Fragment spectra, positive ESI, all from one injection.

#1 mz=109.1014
67.055 / 100 "C5H7+ loss of C3H6"; 81.071 / 93 "C6H9+ loss of C2H4"; 109.102 / 81 "precursor"; 81.034 / 75; 79.055 / 51 "C6H7+ loss of C2H6"; 87.005 / 32; 88.005 / 8; 77.999 / 7; 55.055 / 7 "C4H7+ loss of C4H6"; 53.040 / 7 "C4H5+ loss of C4H8"; 82.074 / 6; 72.938 / 5; 65.040 / 5 "C5H5+ loss of C3H8"; 89.003 / 5; 107.086 / 4; 86.007 / 4
Assignment: The ion is C8H13+. Estimated probability 0.97. It comes off at 10.7 min.

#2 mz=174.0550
174.055 / 100 "precursor"; 146.060 / 99 "C9H8NO+ loss of CO"; 132.045 / 29 "C8H6NO+ loss of C2H2O"; 109.102 / 14; 67.055 / 8; 118.066 / 8 "C8H8N+ loss of C2O2"; 76.077 / 7; 131.086 / 6; 95.086 / 6; 110.105 / 5; 91.055 / 5 "C7H7+ loss of C3HNO2"; 83.086 / 4; 97.065 / 4
Assignment: The ion is C10H8NO2+. Estimated probability 1.00. It comes off at 10.7 min.
Structure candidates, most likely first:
  0.24 (2-oxo-2,3-dihydro-1H-indol-3-yl)acetic acid, O=C(O)CC1C(O)=Nc2ccccc21 as [M+H-H2O]+
  0.04 1,8b-dihydrofuro[2,3-b]indol-2-one, O=C1CC2C(=Nc3ccccc32)O1 as [M+H]+
  0.72 something else

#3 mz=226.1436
109.102 / 100 "C8H13+"; 123.117 / 35 "C9H15+"; 76.040 / 34 "C2H6NO2+"; 180.138 / 17 "C11H18NO+ loss of CH2O2"; 226.144 / 15 "precursor"; 151.112 / 14 "C10H15O+ loss of C2H5NO2"; 81.071 / 9 "C6H9+"; 158.081 / 9 "C7H12NO3+ loss of C5H8"; 167.070 / 8 "C9H11O3+ loss of C3H9N"; 107.086 / 8 "C8H11+"; 170.081 / 8 "C8H12NO3+ loss of C4H8"; 69.071 / 8 "C5H9+"; 67.055 / 6 "C5H7+"; 133.101 / 6 "C10H13+ loss of C2H7NO3"; 180.101 / 5; 83.050 / 4 "C5H7O+"; 112.076 / 4 "C6H10NO+"; 109.065 / 4 "C7H9O+"
Assignment: The ion is C12H20NO3+. Class: Carboxylic acids and derivatives. Estimated probability 1.00. It comes off at 10.6 min.

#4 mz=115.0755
69.071 / 100 "C5H9+ loss of CH2O2"; 97.065 / 30 "C6H9O+ loss of H2O"; 73.066 / 16 "C4H9O+ loss of C2H2O"; 115.076 / 16 "precursor"; 55.055 / 16 "C4H7+ loss of C2H4O2"; 59.050 / 7 "C3H7O+ loss of C3H4O"; 70.066 / 6; 57.034 / 5 "C3H5O+ loss of C3H6O"
Assignment: Likely formula C6H10O2 ([M+H]+, ion C6H11O2+). Class: Lactones. Estimated probability 0.99. It comes off at 10.7 min.

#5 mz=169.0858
109.065 / 100 "C7H9O+ loss of C2H4O2"; 81.071 / 39 "C6H9+ loss of C3H4O3"; 123.081 / 30 "C8H11O+ loss of CH2O2"; 111.044 / 21 "C6H7O2+ loss of C3H6O"; 107.086 / 11 "C8H11+ loss of CH2O3"; 95.086 / 9 "C7H11+ loss of C2H2O3"; 109.101 / 9; 125.060 / 8 "C7H9O2+ loss of C2H4O"; 93.034 / 7 "C6H5O+ loss of C3H8O2"; 123.117 / 7; 151.112 / 6; 79.055 / 5 "C6H7+ loss of C3H6O3"; 169.087 / 5 "precursor"; 133.101 / 5
Assignment: The ion is C9H13O3+. Estimated probability 1.00. It comes off at 10.7 min.
Structure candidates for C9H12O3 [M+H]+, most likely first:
  0.09 3-methyl-2-(3-oxobutyl)-2H-furan-5-one, CC(=O)CCC1OC(=O)C=C1C
  0.04 Epoxyoxophorone, CC1(C)CC(=O)C2OC2(C)C1=O
  0.03 2-(3-oxobutyl)cyclopentane-1,3-dione, CC(=O)CCC1C(=O)CCC1=O
  0.03 CC(=O)CCC1=C(C)COC1=O (in silico)
  0.81 something else

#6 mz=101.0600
83.050 / 100 "C5H7O+ loss of H2O"; 55.055 / 90 "C4H7+ loss of CH2O2"; 101.060 / 36 "precursor"; 59.050 / 29 "C3H7O+ loss of C2H2O"; 59.061 / 7
Assignment: The ion is C5H9O2+. Class: Lactones. Estimated probability 1.00. It comes off at 10.7 min.

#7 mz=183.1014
123.081 / 100 "C8H11O+ loss of C2H4O2"; 137.096 / 80 "C9H13O+ loss of CH2O2"; 95.086 / 65 "C7H11+ loss of C3H4O3"; 109.102 / 60 "C8H13+ loss of C2H2O3"; 119.086 / 58 "C9H11+ loss of CH2O2 + H2O"; 183.102 / 54 "precursor"; 165.091 / 54 "C10H13O2+ loss of H2O"; 123.117 / 40; 105.034 / 38 "C7H5O+ loss of C3H10O2"; 105.070 / 38 "C8H9+ loss of C2H6O3"; 93.071 / 38 "C7H9+ loss of C3H6O3"; 81.071 / 37 "C6H9+"; 113.964 / 33; 123.044 / 32 "C7H7O2+ loss of C3H8O"; 147.081 / 30 "C10H11O+ loss of 2 H2O"; 137.060 / 30 "C8H9O2+ loss of C2H6O"; 67.055 / 28 "C5H7+"; 109.065 / 28 "C7H9O+ loss of C3H6O2"; 113.060 / 24 "C6H9O2+ loss of C4H6O"; 95.050 / 22 "C6H7O+ loss of C4H8O2"; 155.107 / 22 "C9H15O2+ loss of CO"; 147.117 / 21; 91.055 / 21 "C7H7+ loss of C3H8O3"; 107.086 / 20 "C8H11+ loss of C2H4O3"; 71.050 / 19 "C4H7O+"; 121.065 / 18 "C8H9O+ loss of C2H6O2"; 141.091 / 17 "C8H13O2+ loss of C2H2O"; 165.128 / 15; 57.071 / 14 "C4H9+"; 121.102 / 14 "C9H13+ loss of CH2O3"; 97.065 / 14 "C6H9O+ loss of C4H6O2"; 125.060 / 13 "C7H9O2+ loss of C3H6O"; 79.055 / 13 "C6H7+"; 99.045 / 13 "C5H7O2+ loss of C5H8O"; 83.050 / 12 "C5H7O+"; 165.055 / 12
Assignment: Likely formula C10H14O3 ([M+H]+, ion C10H15O3+). Estimated probability 0.80. It comes off at 10.6 min.

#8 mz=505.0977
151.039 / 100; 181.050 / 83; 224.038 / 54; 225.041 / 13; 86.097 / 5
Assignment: Unassigned. It comes off at 10.8 min.

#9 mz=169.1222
109.065 / 100 "C7H9O+ loss of C3H8O"; 109.102 / 85 "C8H13+ loss of C2H4O2"; 111.044 / 61 "C6H7O2+ loss of C4H10"; 133.101 / 57 "C10H13+ loss of 2 H2O"; 107.086 / 53 "C8H11+ loss of C2H6O2"; 81.071 / 52 "C6H9+ loss of C4H8O2"; 123.081 / 52 "C8H11O+ loss of C2H6O"; 151.112 / 46 "C10H15O+ loss of H2O"; 124.112 / 39; 125.060 / 37 "C7H9O2+ loss of C3H8"; 93.034 / 34; 95.086 / 31 "C7H11+ loss of C3H6O2"; 123.117 / 28 "C9H15+ loss of CH2O2"; 91.055 / 20 "C7H7+ loss of C3H10O2"; 152.107 / 19; 93.070 / 18 "C7H9+ loss of C3H8O2"; 169.122 / 15 "precursor"; 79.055 / 15 "C6H7+ loss of C4H10O2"; 67.055 / 15 "C5H7+"; 151.039 / 13; 151.076 / 13; 105.070 / 12 "C8H9+ loss of C2H8O2"; 121.065 / 12 "C8H9O+ loss of C2H8O"; 65.039 / 12 "C5H5+"; 123.071 / 11; 111.081 / 10 "C7H11O+ loss of C3H6O"; 127.076 / 9 "C7H11O2+ loss of C3H6"; 122.069 / 8; 71.050 / 8 "C4H7O+ loss of C6H10O"; 85.065 / 7 "C5H9O+ loss of C5H8O"; 110.037 / 7; 69.071 / 6 "C5H9+"; 95.050 / 6 "C6H7O+ loss of C4H10O"; 83.086 / 6 "C6H11+ loss of C4H6O2"; 127.039 / 5; 141.091 / 5 "C8H13O2+ loss of C2H4"
Assignment: Likely formula C10H16O2 ([M+H]+, ion C10H17O2+). Estimated probability 0.92. It comes off at 10.6 min.
Structure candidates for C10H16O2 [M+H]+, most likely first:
  0.11 diosphenol, CC1=C(O)C(=O)C(C(C)C)CC1
  0.05 Geranic acid, CC(C)=CCCC(C)=CC(=O)O
  0.04 Massoia lactone, CCCCCC1CC=CC(=O)O1
  0.80 something else

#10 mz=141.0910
95.086 / 100 "C7H11+ loss of CH2O2"; 81.071 / 68 "C6H9+ loss of C2H4O2"; 67.055 / 42 "C5H7+ loss of C3H6O2"; 123.081 / 31 "C8H11O+ loss of H2O"; 99.081 / 26 "C6H11O+ loss of C2H2O"; 141.091 / 22 "precursor"; 123.117 / 17; 95.050 / 16 "C6H7O+ loss of C2H6O"; 55.055 / 14 "C4H7+ loss of C4H6O2"; 71.050 / 12 "C4H7O+ loss of C4H6O"; 57.034 / 10 "C3H5O+ loss of C5H8O"; 113.097 / 10 "C7H13O+ loss of CO"; 83.050 / 10 "C5H7O+ loss of C3H6O"; 97.065 / 10 "C6H9O+ loss of C2H4O"; 79.055 / 9 "C6H7+ loss of C2H6O2"; 57.071 / 9 "C4H9+ loss of C4H4O2"; 85.029 / 7 "C4H5O2+ loss of C4H8"; 99.045 / 7 "C5H7O2+ loss of C3H6"; 69.071 / 7 "C5H9+ loss of C3H4O2"; 123.044 / 7; 83.086 / 6 "C6H11+ loss of C2H2O2"; 85.065 / 6 "C5H9O+ loss of C3H4O"; 113.964 / 6; 81.034 / 6 "C5H5O+ loss of C3H8O"; 93.070 / 6 "C7H9+ loss of CH4O2"; 72.082 / 5; 71.014 / 4 "C3H3O2+ loss of C5H10"; 113.060 / 4 "C6H9O2+ loss of C2H4"
Assignment: Likely formula C8H12O2 ([M+H]+, ion C8H13O2+). Estimated probability 0.82. It comes off at 10.7 min.

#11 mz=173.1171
109.102 / 100 "C8H13+ loss of CH2O2 + H2O"; 67.055 / 54 "C5H7+"; 146.060 / 41; 95.086 / 12 "C7H11+ loss of C2H6O3"; 132.045 / 12; 155.107 / 10 "C9H15O2+ loss of H2O"; 81.071 / 10 "C6H9+ loss of C3H8O3"; 83.086 / 7 "C6H11+ loss of C3H6O3"; 173.118 / 7 "precursor"; 119.086 / 6 "C9H11+ loss of 3 H2O"; 85.065 / 6 "C5H9O+ loss of C4H8O2"; 137.096 / 6 "C9H13O+ loss of 2 H2O"; 97.065 / 5 "C6H9O+ loss of C3H8O2"; 127.076 / 5 "C7H11O2+ loss of C2H6O"; 113.060 / 4 "C6H9O2+ loss of C3H8O"; 131.086 / 4; 71.050 / 4 "C4H7O+"; 69.071 / 4 "C5H9+"
Assignment: The ion is C9H17O3+. Possibly formed in the source. Estimated probability 1.00. It comes off at 10.6 min.

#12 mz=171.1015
111.081 / 100 "C7H11O+ loss of C2H4O2"; 125.096 / 99 "C8H13O+ loss of CH2O2"; 111.044 / 75 "C6H7O2+ loss of C3H8O"; 107.086 / 71 "C8H11+ loss of CH2O2 + H2O"; 153.091 / 67 "C9H13O2+ loss of H2O"; 69.071 / 63 "C5H9+"; 85.065 / 52 "C5H9O+ loss of C4H6O2"; 83.086 / 49 "C6H11+ loss of C3H4O3"; 93.071 / 49 "C7H9+ loss of C2H6O3"; 57.071 / 42 "C4H9+"; 83.050 / 36 "C5H7O+ loss of C4H8O2"; 97.065 / 36 "C6H9O+ loss of C3H6O2"; 55.055 / 28 "C4H7+"; 95.086 / 27 "C7H11+ loss of C2H4O3"; 171.102 / 26 "precursor"; 97.102 / 24 "C7H13+ loss of C2H2O3"; 135.117 / 22; 81.071 / 22 "C6H9+ loss of C3H6O3"; 79.055 / 21 "C6H7+ loss of C3H8O3"; 95.050 / 20 "C6H7O+ loss of C3H8O2"; 109.102 / 18 "C8H13+ loss of CH2O3"; 153.128 / 18; 71.050 / 18 "C4H7O+"; 125.060 / 17 "C7H9O2+ loss of C2H6O"; 109.065 / 16 "C7H9O+ loss of C2H6O2"; 135.081 / 16 "C9H11O+ loss of 2 H2O"; 113.060 / 15 "C6H9O2+ loss of C3H6O"; 69.034 / 15 "C4H5O+"; 99.045 / 15 "C5H7O2+ loss of C4H8O"; 67.055 / 14 "C5H7+"; 129.091 / 13 "C7H13O2+ loss of C2H2O"; 135.045 / 12; 97.029 / 12 "C5H5O2+ loss of C4H10O"; 153.055 / 10; 87.045 / 10 "C4H7O2+ loss of C5H8O"; 57.034 / 8 "C3H5O+"
Assignment: Likely formula C9H14O3 ([M+H]+, ion C9H15O3+). Estimated probability 0.97. It comes off at 10.6 min.
Structure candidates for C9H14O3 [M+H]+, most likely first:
  0.05 CCCCC(=O)OCC#CCO (in silico)
  0.03 nonane-2,4,5-trione, CCCCC(=O)C(=O)CC(C)=O
  0.03 CC(C)CC(=O)OCC#CCO (in silico)
  0.89 something else

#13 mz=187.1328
81.071 / 100 "C6H9+"; 123.117 / 98 "C9H15+ loss of CH2O2 + H2O"; 72.082 / 95; 118.087 / 72; 67.055 / 40 "C5H7+"; 141.128 / 23 "C9H17O+ loss of CH2O2"; 95.086 / 22 "C7H11+ loss of C3H8O3"; 109.102 / 21 "C8H13+ loss of C2H6O3"; 71.050 / 21 "C4H7O+"; 142.123 / 17; 123.081 / 16 "C8H11O+ loss of C2H8O2"; 109.065 / 16 "C7H9O+ loss of C3H10O2"; 151.076 / 16; 141.091 / 11 "C8H13O2+ loss of C2H6O"; 85.065 / 11 "C5H9O+"; 169.086 / 10; 151.112 / 9 "C10H15O+ loss of 2 H2O"; 133.101 / 9 "C10H13+ loss of 3 H2O"; 55.055 / 8 "C4H7+"; 83.086 / 7 "C6H11+"; 169.123 / 7 "C10H17O2+ loss of H2O"; 113.060 / 6 "C6H9O2+ loss of C4H10O"; 97.065 / 6 "C6H9O+ loss of C4H10O2"; 127.076 / 5 "C7H11O2+ loss of C3H8O"; 69.071 / 5 "C5H9+"; 107.086 / 4 "C8H11+ loss of C2H8O3"
Assignment: Likely formula C10H18O3 ([M+H]+, ion C10H19O3+). Estimated probability 0.94. It comes off at 10.7 min.

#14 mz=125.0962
125.096 / 100 "precursor"; 55.055 / 83 "C4H7+ loss of C4H6O"; 69.034 / 80 "C4H5O+ loss of C4H8"; 79.055 / 52 "C6H7+ loss of C2H6O"; 97.065 / 51 "C6H9O+ loss of C2H4"; 107.086 / 43 "C8H11+ loss of H2O"; 81.071 / 38 "C6H9+ loss of C2H4O"; 69.071 / 31 "C5H9+ loss of C3H4O"; 83.050 / 29 "C5H7O+ loss of C3H6"; 55.019 / 23 "C3H3O+ loss of C5H10"; 97.102 / 23 "C7H13+ loss of CO"; 83.086 / 19 "C6H11+ loss of C2H2O"; 54.035 / 17; 97.029 / 16; 107.050 / 15; 67.055 / 13 "C5H7+ loss of C3H6O"; 91.055 / 8 "C7H7+ loss of CH6O"; 84.960 / 7; 84.045 / 7; 95.050 / 7 "C6H7O+ loss of C2H6"; 97.040 / 6; 105.070 / 5; 81.034 / 4 "C5H5O+ loss of C3H8"; 57.034 / 4 "C3H5O+ loss of C5H8"
Assignment: The ion is C8H13O+. Estimated probability 1.00. It comes off at 10.7 min.

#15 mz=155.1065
109.102 / 100 "C8H13+ loss of CH2O2"; 67.055 / 27 "C5H7+ loss of C4H8O2"; 81.071 / 21 "C6H9+ loss of C3H6O2"; 95.086 / 16 "C7H11+ loss of C2H4O2"; 109.065 / 12 "C7H9O+ loss of C2H6O"; 99.081 / 10 "C6H11O+ loss of C3H4O"; 137.096 / 8 "C9H13O+ loss of H2O"; 99.045 / 7 "C5H7O2+ loss of C4H8"; 69.071 / 7 "C5H9+ loss of C4H6O2"; 155.107 / 4 "precursor"; 95.050 / 4 "C6H7O+ loss of C3H8O"
Assignment: The ion is C9H15O2+. Estimated probability 1.00. It comes off at 10.7 min.

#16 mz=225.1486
109.102 / 100 "C8H13+"; 123.117 / 35 "C9H15+"; 165.074 / 34; 76.040 / 33; 161.133 / 29 "C12H17+ loss of CH2O2 + H2O"; 119.086 / 23 "C9H11+"; 133.101 / 23 "C10H13+ loss of C3H8O3"; 207.139 / 20 "C13H19O2+ loss of H2O"; 180.139 / 18; 179.106 / 18; 107.086 / 17 "C8H11+"; 137.096 / 17 "C9H13O+ loss of C4H8O2"; 161.096 / 17 "C11H13O+ loss of C2H8O2"; 69.034 / 17 "C4H5O+"; 151.112 / 16 "C10H15O+ loss of C3H6O2"; 165.091 / 16 "C10H13O2+ loss of C3H8O"; 225.148 / 16 "precursor"; 189.128 / 15 "C13H17O+ loss of 2 H2O"; 81.071 / 14 "C6H9+"; 164.071 / 13; 147.117 / 13 "C11H15+ loss of C2H6O3"; 109.065 / 12 "C7H9O+"; 105.070 / 12 "C8H9+"; 121.102 / 12 "C9H13+"; 95.086 / 11 "C7H11+"; 133.065 / 11; 179.143 / 10 "C12H19O+ loss of CH2O2"; 189.091 / 10; 69.071 / 10 "C5H9+"; 158.081 / 9; 207.114 / 9; 147.081 / 9 "C10H11O+ loss of C3H10O2"; 123.081 / 8 "C8H11O+"; 170.081 / 8; 83.050 / 7 "C5H7O+"; 93.070 / 7 "C7H9+"
Assignment: Likely formula C13H20O3 ([M+H]+, ion C13H21O3+). Estimated probability 0.91. It comes off at 10.6 min.

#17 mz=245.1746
163.148 / 100 "C12H19+ loss of CH6O4"; 209.154 / 52 "C13H21O2+ loss of 2 H2O"; 107.086 / 37 "C8H11+"; 191.143 / 29 "C13H19O+ loss of 3 H2O"; 121.101 / 26 "C9H13+"; 153.091 / 23; 95.086 / 16 "C7H11+"; 191.107 / 15; 109.102 / 15 "C8H13+"; 83.086 / 14 "C6H11+"; 81.071 / 13 "C6H9+"; 125.096 / 13 "C8H13O+"; 227.164 / 13 "C13H23O3+ loss of H2O"; 139.076 / 12; 97.065 / 12 "C6H9O+"; 93.070 / 12 "C7H9+"; 163.112 / 11 "C11H15O+ loss of C2H10O3"; 135.117 / 11 "C10H15+"; 167.107 / 8 "C10H15O2+ loss of C3H10O2"; 125.060 / 8 "C7H9O2+"; 148.061 / 8; 86.097 / 7; 133.065 / 7 "C9H9O+"; 115.039 / 7 "C5H7O3+"; 69.071 / 7 "C5H9+"; 173.133 / 7 "C13H17+ loss of H8O4"; 130.050 / 7; 97.102 / 7 "C7H13+"; 209.120 / 7; 109.065 / 6 "C7H9O+"; 181.123 / 6 "C11H17O2+ loss of C2H8O2"; 145.101 / 6 "C11H13+"; 227.128 / 6; 185.096 / 6; 119.086 / 5 "C9H11+"; 79.055 / 5 "C6H7+"
Assignment: Likely formula C13H24O4 ([M+H]+, ion C13H25O4+). Estimated probability 0.96. It comes off at 10.6 min.

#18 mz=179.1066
137.060 / 100 "C8H9O2+ loss of C3H6"; 179.107 / 38 "precursor"; 161.096 / 20 "C11H13O+ loss of H2O"; 151.112 / 13 "C10H15O+ loss of CO"; 133.101 / 11 "C10H13+ loss of CH2O2"; 119.086 / 11 "C9H11+ loss of C2H4O2"; 137.096 / 9; 105.070 / 5 "C8H9+ loss of C3H6O2"; 59.050 / 5 "C3H7O+"; 107.086 / 4 "C8H11+ loss of C3H4O2"; 91.055 / 4 "C7H7+ loss of C4H8O2"
Assignment: The ion is C11H15O2+. Possibly formed in the source. Estimated probability 1.00. It comes off at 10.7 min.

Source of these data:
Source: Mus musculus
Acquired on: Q-Exactive
Study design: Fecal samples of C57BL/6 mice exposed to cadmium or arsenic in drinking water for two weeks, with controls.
Time: 2 weeks exposure
Method: nanoLC Q-Exactive positive DDA
Strain: C57BL/6
Material: feces
Medium: drinking water
Data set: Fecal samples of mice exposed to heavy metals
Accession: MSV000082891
